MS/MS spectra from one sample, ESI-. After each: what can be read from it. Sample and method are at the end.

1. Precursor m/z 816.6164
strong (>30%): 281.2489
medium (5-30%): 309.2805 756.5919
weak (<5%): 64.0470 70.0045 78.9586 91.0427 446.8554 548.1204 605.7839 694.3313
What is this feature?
Ion C45H87NO9P-, likely [M+HCOO]- of C44H86NO7P; structure open. Likely class: Glycerophospholipids.
Assigned peaks: 756.5919 C43H83NO7P- (C2H4O2 lost); 309.2805 C20H37O2-; 281.2489 C18H33O2-

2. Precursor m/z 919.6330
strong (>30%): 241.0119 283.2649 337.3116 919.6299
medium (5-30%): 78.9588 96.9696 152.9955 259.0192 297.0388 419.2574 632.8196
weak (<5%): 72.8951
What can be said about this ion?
[M-H]- of PI 18:0_22:1, C49H93O13P (rule-based lipid annotation).
Assigned peaks: 919.6299 C49H92O13P- precursor; 419.2574 C21H40O6P-; 337.3116 C22H41O2-; 297.0388 C9H14O9P-; 283.2649 C18H35O2-; 241.0119 C6H10O8P-; 152.9955 C3H6O5P-; 96.9696 H2O4P-; 78.9588 O3P-

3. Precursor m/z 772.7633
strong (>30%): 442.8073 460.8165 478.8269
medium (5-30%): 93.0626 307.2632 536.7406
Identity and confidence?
No confident match or formula.

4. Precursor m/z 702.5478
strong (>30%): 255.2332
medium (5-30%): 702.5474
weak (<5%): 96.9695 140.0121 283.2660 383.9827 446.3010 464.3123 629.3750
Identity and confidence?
Ion C39H77NO7P-, likely [M-H]- of C39H78NO7P; structure open. Likely class: Glycerophospholipids.
Assigned peaks: 702.5474 C39H77NO7P- precursor; 255.2332 C16H31O2-

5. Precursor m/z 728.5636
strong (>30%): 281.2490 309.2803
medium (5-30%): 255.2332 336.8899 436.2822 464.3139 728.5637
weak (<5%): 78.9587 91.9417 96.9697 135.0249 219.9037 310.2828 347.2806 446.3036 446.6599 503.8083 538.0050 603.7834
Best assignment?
Composition C41H79NO7P-; not identified further. Likely class: Glycerophospholipids.
Assigned peaks: 728.5637 C41H79NO7P- precursor; 464.3139 C23H47NO6P-; 436.2822 C21H43NO6P-; 309.2803 C20H37O2-; 281.2490 C18H33O2-; 255.2332 C16H31O2-

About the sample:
Organism: Homo sapiens
Acquired on: Thermo Q Exactive Orbitrap
Preparation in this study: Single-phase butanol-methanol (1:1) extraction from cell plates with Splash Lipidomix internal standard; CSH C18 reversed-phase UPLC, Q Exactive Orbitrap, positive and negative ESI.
Sample metadata: method: negative polarity, reversed-phase C18; material: LNCaP AI cells; strain: LNCaP AI; extract: butanol-methanol (1:1); chromatography: Reversed phase; Acquity CSH C18 (100 x 2.1mm, 1.7um)
Dataset: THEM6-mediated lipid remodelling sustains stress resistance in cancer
